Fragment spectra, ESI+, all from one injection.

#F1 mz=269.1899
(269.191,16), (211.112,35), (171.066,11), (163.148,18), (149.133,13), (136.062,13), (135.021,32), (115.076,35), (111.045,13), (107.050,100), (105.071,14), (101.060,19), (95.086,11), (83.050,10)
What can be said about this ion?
Composition C19H25O+; not identified further. Confidence 0.99. Elutes at 11.0 min.
Assigned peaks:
  83.050: C5H7O+
  95.086: C7H11+
  105.071: C8H9+
  107.050: C7H7O+
  149.133: C11H17+
  163.148: C12H19+
  211.112: C15H15O+ loss of C4H10
  269.191: precursor

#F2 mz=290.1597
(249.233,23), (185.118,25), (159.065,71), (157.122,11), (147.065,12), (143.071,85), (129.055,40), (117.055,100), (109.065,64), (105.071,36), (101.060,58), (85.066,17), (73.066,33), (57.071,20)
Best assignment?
Likely formula C13H20O6 ([M+NH4]+, ion C13H24NO6+). Confidence 0.90. Elutes at 11.0 min.
Assigned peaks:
  57.071: C4H9+
  73.066: C4H9O+
  85.066: C5H9O+
  101.060: C5H9O2+
  105.071: C8H9+
  109.065: C7H9O+
  117.055: C5H9O3+
  129.055: C6H9O3+
  147.065: C6H11O4+
  157.122: C9H17O2+
  159.065: C7H11O4+
  185.118: C10H17O3+

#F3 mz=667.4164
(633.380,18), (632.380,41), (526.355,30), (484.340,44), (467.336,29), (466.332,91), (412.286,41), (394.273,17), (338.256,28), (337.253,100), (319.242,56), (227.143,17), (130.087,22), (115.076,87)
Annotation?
Likely formula C35H55NO10 ([M+NH4]+, ion C35H59N2O10+). Class: Steroids and steroid derivatives. Confidence 0.93. Elutes at 10.7 min.
Assigned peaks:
  115.076: C6H11O2+
  130.087: C6H12NO2+
  227.143: C16H19O+
  319.242: C24H31+
  337.253: C24H33O+
  394.273: C23H38O5+•
  412.286: C26H38NO3+
  466.332: C27H46O6+•
  484.340: C27H48O7+•
  526.355: C32H48NO5+
  632.380: C35H54NO9+ loss of H2O + NH3
  633.380: C34H53N2O9+ loss of CH6O

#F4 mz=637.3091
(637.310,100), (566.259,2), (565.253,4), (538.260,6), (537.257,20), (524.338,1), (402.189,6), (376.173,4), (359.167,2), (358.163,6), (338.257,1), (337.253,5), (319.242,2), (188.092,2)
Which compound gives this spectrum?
Likely formula C33H46N2O9 ([M+Na]+, ion C33H46N2NaO9+). Confidence 0.90. Elutes at 11.0 min.
Assigned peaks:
  188.092: C8H14NO4+
  358.163: C18H25NNaO5+
  376.173: C18H27NNaO6+
  402.189: C20H29NNaO6+
  524.338: C32H46NO5+
  537.257: C28H38N2NaO7+
  565.253: C29H38N2NaO8+ loss of C4H8O
  637.310: precursor

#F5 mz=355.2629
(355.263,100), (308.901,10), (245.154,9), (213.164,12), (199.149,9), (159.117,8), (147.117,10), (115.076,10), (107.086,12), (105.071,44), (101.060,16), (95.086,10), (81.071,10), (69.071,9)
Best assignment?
Composition C24H35O2+; not identified further. Class: Steroids and steroid derivatives. Confidence 1.00. Elutes at 10.5 min.
Assigned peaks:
  69.071: C5H9+
  81.071: C6H9+
  95.086: C7H11+
  101.060: C5H9O2+
  105.071: C8H9+
  107.086: C8H11+
  115.076: C6H11O2+
  147.117: C11H15+
  159.117: C12H15+
  199.149: C15H19+
  213.164: C16H21+
  245.154: C16H21O2+
  355.263: precursor

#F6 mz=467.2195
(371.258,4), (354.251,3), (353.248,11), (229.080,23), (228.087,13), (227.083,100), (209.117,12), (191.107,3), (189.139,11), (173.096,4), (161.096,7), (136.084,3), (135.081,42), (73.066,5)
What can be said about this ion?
Likely formula C25H35ClO6 ([M+H]+, ion C25H36ClO6+). Class: Benzene and substituted derivatives. Confidence 0.95. Elutes at 10.5 min.
Assigned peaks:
  73.066: C4H9O+
  135.081: C9H11O+
  161.096: C11H13O+
  209.117: C12H17O3+
  227.083: C12H16ClO2+
  353.248: C24H33O2+
  371.258: C24H35O3+ loss of CHClO3
Possible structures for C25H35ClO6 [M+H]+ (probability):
  CC(C)(c1ccc(OCC(O)CCl)cc1)c1ccc(OCC(O)COCCCCO)cc1 0.16
  CCOCCOCC(O)COc1ccc(C(C)(C)c2ccc(OCC(O)CCl)cc2)cc1 (in silico) 0.03
  COCC(C)OCC(O)COc1ccc(C(C)(C)c2ccc(OCC(O)CCl)cc2)cc1 (in silico) 0.03
  none of these 0.78

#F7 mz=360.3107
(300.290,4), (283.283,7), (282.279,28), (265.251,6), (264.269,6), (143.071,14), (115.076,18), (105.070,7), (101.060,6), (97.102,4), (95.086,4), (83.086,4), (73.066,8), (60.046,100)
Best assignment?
Composition C20H42NO4+; not identified further. Confidence 1.00. Elutes at 10.6 min.
Assigned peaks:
  60.046: C2H6NO+
  73.066: C4H9O+
  83.086: C6H11+
  95.086: C7H11+
  97.102: C7H13+
  101.060: C5H9O2+
  105.070: C8H9+
  115.076: C6H11O2+
  264.269: C18H34N+ loss of C2H8O4
  282.279: C18H36NO+ loss of C2H6O3
  300.290: C18H38NO2+ loss of C2H4O2

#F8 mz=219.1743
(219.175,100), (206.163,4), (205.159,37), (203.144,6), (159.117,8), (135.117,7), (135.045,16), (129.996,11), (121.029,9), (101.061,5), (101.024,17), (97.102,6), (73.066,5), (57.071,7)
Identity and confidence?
Composition C15H23O+; not identified further. Confidence 1.00. Elutes at 10.7 min.
Assigned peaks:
  57.071: C4H9+
  73.066: C4H9O+
  97.102: C7H13+
  135.117: C10H15+ loss of C5H8O
  159.117: C12H15+ loss of C3H8O
  203.144: C14H19O+ loss of CH4
  205.159: C14H21O+ loss of CH2
  219.175: precursor
Possible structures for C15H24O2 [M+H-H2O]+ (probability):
  2,6-di-tert-butyl-4-methoxyphenol, COc1cc(C(C)(C)C)c(O)c(C(C)(C)C)c1 0.12
  3,5-Di-tert-butyl-4-hydroxybenzyl alcohol, CC(C)(C)c1cc(CO)cc(C(C)(C)C)c1O 0.10
  none of these 0.78

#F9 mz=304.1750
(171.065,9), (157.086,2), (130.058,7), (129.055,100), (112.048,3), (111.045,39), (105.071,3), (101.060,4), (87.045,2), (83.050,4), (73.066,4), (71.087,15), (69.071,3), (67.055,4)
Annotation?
Likely formula C14H22O6 ([M+NH4]+, ion C14H26NO6+). Confidence 0.93. Elutes at 10.7 min.
Assigned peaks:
  71.087: C5H11+
  73.066: C4H9O+
  111.045: C6H7O2+
  129.055: C6H9O3+
  171.065: C8H11O4+

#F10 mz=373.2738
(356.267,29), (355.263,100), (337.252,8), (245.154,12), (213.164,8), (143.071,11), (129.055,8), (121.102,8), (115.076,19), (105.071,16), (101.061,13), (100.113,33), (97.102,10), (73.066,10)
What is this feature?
[M+H-2H2O]+ of C24H40O5: cholic acid, CC(CCC(=O)O)C1CCC2C3C(O)CC4CC(O)CCC4(C)C3CC(O)C12C, or an isomer much like it. Confidence 0.93. Elutes at 10.9 min.
Assigned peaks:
  73.066: C4H9O+
  97.102: C7H13+
  101.061: C5H9O2+
  105.071: C8H9+
  115.076: C6H11O2+
  121.102: C9H13+
  129.055: C6H9O3+
  213.164: C16H21+
  245.154: C16H21O2+
  337.252: C24H33O+ loss of 2 H2O
  355.263: C24H35O2+ loss of H2O
Possible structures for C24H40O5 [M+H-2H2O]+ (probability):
  cholic acid, CC(CCC(=O)O)C1CCC2C3C(O)CC4CC(O)CCC4(C)C3CC(O)C12C 0.45
  CC(CCC(=O)O)C1C(O)CC2C3C(O)CC4CCCCC4(C)C3CC(O)C21C 0.08
  3alpha,12alpha,15alpha-Trihydroxy-5beta-cholan-24-oic Acid, CC(CCC(=O)O)C1CC(O)C2C3CCC4CC(O)CCC4(C)C3CC(O)C12C 0.04
  6a,12a-Dihydroxylithocholic acid, CC(CCC(=O)O)C1CCC2C3CC(O)C4CC(O)CCC4(C)C3CC(O)C12C 0.03
  none of these 0.40

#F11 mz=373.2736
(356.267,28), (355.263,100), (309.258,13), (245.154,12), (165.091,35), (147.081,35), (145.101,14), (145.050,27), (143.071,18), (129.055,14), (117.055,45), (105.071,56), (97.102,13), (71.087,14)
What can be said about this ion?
Composition C24H37O3+; not identified further. Class: Steroids and steroid derivatives. Confidence 0.99. Elutes at 10.6 min.
Assigned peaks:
  71.087: C5H11+
  97.102: C7H13+
  105.071: C8H9+
  117.055: C5H9O3+
  129.055: C6H9O3+
  145.101: C11H13+
  147.081: C10H11O+
  165.091: C10H13O2+
  245.154: C16H21O2+
  309.258: C23H33+ loss of CH2O2 + H2O
  355.263: C24H35O2+ loss of H2O

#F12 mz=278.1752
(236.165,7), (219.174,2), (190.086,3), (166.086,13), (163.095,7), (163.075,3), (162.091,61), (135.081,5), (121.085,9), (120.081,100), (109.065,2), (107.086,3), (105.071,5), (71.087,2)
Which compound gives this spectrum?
Likely formula C16H23NO3 ([M+H]+, ion C16H24NO3+). Class: Carboxylic acids and derivatives. Confidence 0.99. Elutes at 10.4 min.
Assigned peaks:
  105.071: C8H9+
  120.081: C8H10N+
  135.081: C9H11O+
  162.091: C10H12NO+
  166.086: C9H12NO2+
  236.165: C14H22NO2+ loss of C2H2O

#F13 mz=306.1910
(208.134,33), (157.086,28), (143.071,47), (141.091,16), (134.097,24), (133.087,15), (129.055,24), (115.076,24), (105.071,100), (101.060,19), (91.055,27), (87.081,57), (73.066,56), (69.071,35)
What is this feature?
Composition C14H28NO6+; not identified further. Confidence 0.95. Elutes at 10.6 min.
Assigned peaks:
  69.071: C5H9+
  73.066: C4H9O+
  87.081: C5H11O+
  91.055: C7H7+
  101.060: C5H9O2+
  105.071: C8H9+
  115.076: C6H11O2+
  129.055: C6H9O3+
  133.087: C6H13O3+
  141.091: C8H13O2+
  157.086: C8H13O3+
  208.134: C12H18NO2+ loss of C2H10O4

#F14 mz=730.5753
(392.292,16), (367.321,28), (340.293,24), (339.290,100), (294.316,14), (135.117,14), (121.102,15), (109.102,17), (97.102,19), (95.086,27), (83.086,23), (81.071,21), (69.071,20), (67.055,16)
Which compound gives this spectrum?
Composition C41H81NO7P+; not identified further. Confidence 1.00. Elutes at 11.1 min.
Assigned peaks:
  67.055: C5H7+
  69.071: C5H9+
  81.071: C6H9+
  83.086: C6H11+
  95.086: C7H11+
  97.102: C7H13+
  109.102: C8H13+
  121.102: C9H13+
  135.117: C10H15+
  294.316: C20H40N+
  339.290: C21H39O3+
  367.321: C23H43O3+
  392.292: C20H43NO4P+

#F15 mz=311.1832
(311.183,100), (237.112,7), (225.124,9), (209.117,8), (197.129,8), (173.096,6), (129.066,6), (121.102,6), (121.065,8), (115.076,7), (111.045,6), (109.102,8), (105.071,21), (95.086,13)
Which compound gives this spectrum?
Composition C15H28NaO5+; not identified further. This ion alone may not settle the call. Confidence 0.90. Elutes at 11.1 min.
Assigned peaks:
  95.086: C7H11+
  105.071: C8H9+
  109.102: C8H13+
  111.045: C6H7O2+
  115.076: C6H11O2+
  121.065: C8H9O+
  121.102: C9H13+
  173.096: C12H13O+
  209.117: C12H17O3+
  311.183: precursor

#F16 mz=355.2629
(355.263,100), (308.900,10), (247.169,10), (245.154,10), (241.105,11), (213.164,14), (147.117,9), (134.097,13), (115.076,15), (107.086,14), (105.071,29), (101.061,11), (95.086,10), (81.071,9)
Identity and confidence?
Composition C24H35O2+; not identified further. Confidence 1.00. Elutes at 10.9 min.
Assigned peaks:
  81.071: C6H9+
  95.086: C7H11+
  101.061: C5H9O2+
  105.071: C8H9+
  107.086: C8H11+
  115.076: C6H11O2+
  147.117: C11H15+
  213.164: C16H21+
  245.154: C16H21O2+
  247.169: C16H23O2+
  355.263: precursor

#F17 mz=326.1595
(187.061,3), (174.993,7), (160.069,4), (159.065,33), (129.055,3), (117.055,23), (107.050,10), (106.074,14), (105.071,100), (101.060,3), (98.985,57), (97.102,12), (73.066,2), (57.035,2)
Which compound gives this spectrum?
Likely formula C16H20O6 ([M+NH4]+, ion C16H24NO6+). Confidence 0.95. Elutes at 10.6 min.
Assigned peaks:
  97.102: C7H13+
  105.071: C8H9+
  107.050: C7H7O+
  117.055: C5H9O3+
  159.065: C7H11O4+

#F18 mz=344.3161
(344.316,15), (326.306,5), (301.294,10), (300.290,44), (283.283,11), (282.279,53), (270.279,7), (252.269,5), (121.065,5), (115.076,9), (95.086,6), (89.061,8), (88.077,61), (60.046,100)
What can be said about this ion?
Composition C20H42NO3+; not identified further. Confidence 0.98. Elutes at 11.1 min.
Assigned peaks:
  60.046: C2H6NO+
  88.077: C4H10NO+
  95.086: C7H11+
  115.076: C6H11O2+
  121.065: C8H9O+
  252.269: C17H34N+ loss of C3H8O3
  270.279: C17H36NO+ loss of C3H6O2
  282.279: C18H36NO+ loss of C2H6O2
  300.290: C18H38NO2+ loss of C2H4O
  326.306: C20H40NO2+ loss of H2O
  344.316: precursor
Possible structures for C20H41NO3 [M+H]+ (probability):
  4-(hydroxymethyl)-2-methyl-6-tetradecyl-1,3-oxazinan-5-ol, CCCCCCCCCCCCCCC1OC(C)NC(CO)C1O 0.39
  none of these 0.61

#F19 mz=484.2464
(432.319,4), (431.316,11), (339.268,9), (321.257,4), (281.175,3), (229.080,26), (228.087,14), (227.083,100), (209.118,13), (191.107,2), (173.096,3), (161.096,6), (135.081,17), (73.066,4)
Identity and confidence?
Likely formula C25H35ClO6 ([M+NH4]+, ion C25H39ClNO6+). Class: Benzene and substituted derivatives. Confidence 0.93. Elutes at 10.5 min.
Assigned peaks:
  135.081: C9H11O+
  161.096: C11H13O+
  209.118: C12H17O3+
  227.083: C12H16ClO2+
  321.257: C24H33+
  339.268: C24H35O+
Possible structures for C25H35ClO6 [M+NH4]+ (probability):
  CC(C)(c1ccc(OCC(O)CCl)cc1)c1ccc(OCC(O)COCCCCO)cc1 0.26
  COCC(C)OCC(O)COc1ccc(C(C)(C)c2ccc(OCC(O)CCl)cc2)cc1 (in silico) 0.13
  none of these 0.61

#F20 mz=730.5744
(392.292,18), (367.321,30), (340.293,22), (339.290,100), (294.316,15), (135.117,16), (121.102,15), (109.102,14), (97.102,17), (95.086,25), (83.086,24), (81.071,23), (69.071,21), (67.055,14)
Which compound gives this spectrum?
Composition C41H81NO7P+; not identified further. Confidence 1.00. Elutes at 10.7 min.
Assigned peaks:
  67.055: C5H7+
  69.071: C5H9+
  81.071: C6H9+
  83.086: C6H11+
  95.086: C7H11+
  97.102: C7H13+
  109.102: C8H13+
  121.102: C9H13+
  135.117: C10H15+
  294.316: C20H40N+
  339.290: C21H39O3+
  367.321: C23H43O3+
  392.292: C20H43NO4P+

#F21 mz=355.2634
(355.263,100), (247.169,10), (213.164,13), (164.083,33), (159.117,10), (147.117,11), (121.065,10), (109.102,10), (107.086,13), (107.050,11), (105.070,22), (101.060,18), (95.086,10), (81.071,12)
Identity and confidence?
Composition C24H35O2+; not identified further. Confidence 1.00. Elutes at 11.1 min.
Assigned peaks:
  81.071: C6H9+
  95.086: C7H11+
  101.060: C5H9O2+
  105.070: C8H9+
  107.050: C7H7O+
  107.086: C8H11+
  109.102: C8H13+
  121.065: C8H9O+
  147.117: C11H15+
  159.117: C12H15+
  164.083: C10H12O2+•
  213.164: C16H21+
  247.169: C16H23O2+
  355.263: precursor

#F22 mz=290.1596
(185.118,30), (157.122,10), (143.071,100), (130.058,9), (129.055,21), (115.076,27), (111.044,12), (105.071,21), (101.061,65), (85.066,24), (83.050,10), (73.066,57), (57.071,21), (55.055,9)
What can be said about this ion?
Likely formula C13H20O6 ([M+NH4]+, ion C13H24NO6+). Confidence 0.94. Elutes at 10.8 min.
Assigned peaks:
  55.055: C4H7+
  57.071: C4H9+
  73.066: C4H9O+
  83.050: C5H7O+
  85.066: C5H9O+
  101.061: C5H9O2+
  105.071: C8H9+
  111.044: C6H7O2+
  115.076: C6H11O2+
  129.055: C6H9O3+
  157.122: C9H17O2+
  185.118: C10H17O3+

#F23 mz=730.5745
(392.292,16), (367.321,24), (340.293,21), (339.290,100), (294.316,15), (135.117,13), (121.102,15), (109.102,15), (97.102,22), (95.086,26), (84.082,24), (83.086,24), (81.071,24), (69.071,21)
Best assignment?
Composition C41H81NO7P+; not identified further. Confidence 1.00. Elutes at 10.5 min.
Assigned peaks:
  69.071: C5H9+
  81.071: C6H9+
  83.086: C6H11+
  84.082: C5H10N+
  95.086: C7H11+
  97.102: C7H13+
  109.102: C8H13+
  121.102: C9H13+
  135.117: C10H15+
  294.316: C20H40N+
  339.290: C21H39O3+
  367.321: C23H43O3+
  392.292: C20H43NO4P+

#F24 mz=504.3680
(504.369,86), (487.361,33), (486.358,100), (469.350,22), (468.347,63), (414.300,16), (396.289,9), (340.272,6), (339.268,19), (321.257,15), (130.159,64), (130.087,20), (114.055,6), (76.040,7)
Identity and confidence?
Composition C30H50NO5+; not identified further. Confidence 1.00. Elutes at 10.7 min.
Assigned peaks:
  76.040: C2H6NO2+
  114.055: C5H8NO2+
  130.087: C6H12NO2+
  130.159: C8H20N+
  339.268: C24H35O+
  414.300: C26H40NO3+ loss of C4H10O2
  468.347: C30H46NO3+ loss of 2 H2O
  486.358: C30H48NO4+ loss of H2O
  504.369: precursor

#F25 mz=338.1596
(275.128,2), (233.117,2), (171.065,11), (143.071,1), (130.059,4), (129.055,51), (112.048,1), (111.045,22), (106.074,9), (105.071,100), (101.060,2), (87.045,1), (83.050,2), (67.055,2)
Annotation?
Composition C17H24NO6+; not identified further. Confidence 0.95. Elutes at 10.5 min.
Assigned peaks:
  105.071: C8H9+
  111.045: C6H7O2+
  129.055: C6H9O3+
  171.065: C8H11O4+

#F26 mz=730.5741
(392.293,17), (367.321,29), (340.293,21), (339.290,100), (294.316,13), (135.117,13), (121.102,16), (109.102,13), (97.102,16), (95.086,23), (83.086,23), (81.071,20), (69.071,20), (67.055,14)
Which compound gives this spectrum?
Composition C41H81NO7P+; not identified further. Confidence 1.00. Elutes at 10.9 min.
Assigned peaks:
  67.055: C5H7+
  69.071: C5H9+
  81.071: C6H9+
  83.086: C6H11+
  95.086: C7H11+
  97.102: C7H13+
  109.102: C8H13+
  121.102: C9H13+
  135.117: C10H15+
  294.316: C20H40N+
  339.290: C21H39O3+
  367.321: C23H43O3+
  392.293: C20H43NO4P+

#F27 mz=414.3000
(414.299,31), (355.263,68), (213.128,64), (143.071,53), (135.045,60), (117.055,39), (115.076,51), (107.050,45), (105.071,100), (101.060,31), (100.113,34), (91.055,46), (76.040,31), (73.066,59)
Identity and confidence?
Composition C26H40NO3+; not identified further. Possibly formed in the source. Confidence 1.00. Elutes at 10.9 min.
Assigned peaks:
  73.066: C4H9O+
  76.040: C2H6NO2+
  91.055: C7H7+
  100.113: C6H14N+
  101.060: C5H9O2+
  105.071: C8H9+
  107.050: C7H7O+
  115.076: C6H11O2+
  117.055: C5H9O3+
  135.045: C8H7O2+
  213.128: C15H17O+
  355.263: C24H35O2+ loss of C2H5NO
  414.299: precursor

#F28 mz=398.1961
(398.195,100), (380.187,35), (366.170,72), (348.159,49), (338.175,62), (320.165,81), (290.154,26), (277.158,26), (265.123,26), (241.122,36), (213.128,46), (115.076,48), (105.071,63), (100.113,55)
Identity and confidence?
Composition C23H28NO5+; not identified further. Confidence 0.99. Elutes at 10.6 min.
Assigned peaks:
  100.113: C6H14N+
  105.071: C8H9+
  115.076: C6H11O2+
  213.128: C15H17O+
  241.122: C16H17O2+
  265.123: C18H17O2+
  290.154: C20H20NO+
  320.165: C21H22NO2+ loss of C2H6O3
  338.175: C21H24NO3+ loss of C2H4O2
  348.159: C22H22NO3+ loss of CH6O2
  366.170: C22H24NO4+ loss of CH4O
  380.187: C23H26NO4+ loss of H2O
  398.195: precursor

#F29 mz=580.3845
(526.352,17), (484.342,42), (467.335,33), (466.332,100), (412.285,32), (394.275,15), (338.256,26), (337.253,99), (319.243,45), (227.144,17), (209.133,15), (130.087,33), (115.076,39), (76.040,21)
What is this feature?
Likely formula C32H53NO8 ([M+H]+, ion C32H54NO8+). Class: Steroids and steroid derivatives. Confidence 0.97. Elutes at 10.4 min.
Assigned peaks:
  76.040: C2H6NO2+
  115.076: C6H11O2+
  130.087: C6H12NO2+
  209.133: C16H17+
  227.144: C16H19O+
  394.275: C23H38O5+•
  412.285: C23H40O6+•
  466.332: C30H44NO3+
  484.342: C30H46NO4+ loss of C2H8O4

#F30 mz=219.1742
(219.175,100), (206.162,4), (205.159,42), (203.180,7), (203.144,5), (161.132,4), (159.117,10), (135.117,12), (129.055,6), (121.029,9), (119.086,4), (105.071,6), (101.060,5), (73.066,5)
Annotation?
Composition C15H23O+; not identified further. Confidence 1.00. Elutes at 10.9 min.
Assigned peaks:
  73.066: C4H9O+
  105.071: C8H9+
  119.086: C9H11+
  135.117: C10H15+ loss of C5H8O
  159.117: C12H15+ loss of C3H8O
  161.132: C12H17+ loss of C3H6O
  203.144: C14H19O+ loss of CH4
  205.159: C14H21O+ loss of CH2
  219.175: precursor
Possible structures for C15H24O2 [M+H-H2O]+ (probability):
  2,6-di-tert-butyl-4-methoxyphenol, COc1cc(C(C)(C)C)c(O)c(C(C)(C)C)c1 0.12
  3,5-Di-tert-butyl-4-hydroxybenzyl alcohol, CC(C)(C)c1cc(CO)cc(C(C)(C)C)c1O 0.10
  none of these 0.78

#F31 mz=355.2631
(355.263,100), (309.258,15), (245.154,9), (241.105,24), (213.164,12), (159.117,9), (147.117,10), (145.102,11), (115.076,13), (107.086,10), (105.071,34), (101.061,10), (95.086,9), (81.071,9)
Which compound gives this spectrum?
Composition C24H35O2+; not identified further. Possibly formed in the source. Confidence 1.00. Elutes at 10.7 min.
Assigned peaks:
  81.071: C6H9+
  95.086: C7H11+
  101.061: C5H9O2+
  105.071: C8H9+
  107.086: C8H11+
  115.076: C6H11O2+
  145.102: C11H13+
  147.117: C11H15+
  159.117: C12H15+
  213.164: C16H21+
  245.154: C16H21O2+
  309.258: C23H33+ loss of CH2O2
  355.263: precursor

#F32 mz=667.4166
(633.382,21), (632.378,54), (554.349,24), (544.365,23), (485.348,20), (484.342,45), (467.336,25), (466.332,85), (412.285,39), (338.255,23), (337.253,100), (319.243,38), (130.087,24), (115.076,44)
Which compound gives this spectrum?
Likely formula C35H55NO10 ([M+NH4]+, ion C35H59N2O10+). Confidence 0.93. Elutes at 11.0 min.
Assigned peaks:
  115.076: C6H11O2+
  130.087: C6H12NO2+
  319.243: C24H31+
  337.253: C24H33O+
  412.285: C26H38NO3+
  466.332: C27H46O6+•
  544.365: C32H50NO6+
  554.349: C33H48NO6+
  632.378: C35H54NO9+ loss of H2O + NH3

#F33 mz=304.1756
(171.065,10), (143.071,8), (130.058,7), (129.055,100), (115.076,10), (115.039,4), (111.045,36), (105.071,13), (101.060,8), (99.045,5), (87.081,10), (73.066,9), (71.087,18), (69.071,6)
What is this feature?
Likely formula C14H22O6 ([M+NH4]+, ion C14H26NO6+). Confidence 0.92. Elutes at 10.5 min.
Assigned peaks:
  69.071: C5H9+
  71.087: C5H11+
  73.066: C4H9O+
  87.081: C5H11O+
  99.045: C5H7O2+
  101.060: C5H9O2+
  105.071: C8H9+
  111.045: C6H7O2+
  115.039: C5H7O3+
  115.076: C6H11O2+
  129.055: C6H9O3+
  171.065: C8H11O4+

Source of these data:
Organism or sample type: Fusarium fujikuroi
Acquired on: Q Exactive
Study design: Fusarium fujikuroi was grown in high- or low-nitrogen ICI medium, with or without conditioned medium from Ralstonia solanacearum GMI1000 or its ralsolamycin-deficient ΔrmyA mutant. The study asks how the bacterial lipopeptide ralsolamycin changes fungal secondary metabolite production.
Material: culture extract
Treatment: unconditioned medium control
Medium: high-nitrogen ICI medium (60 mM NH4NO3)
Project: Fusarium
Repository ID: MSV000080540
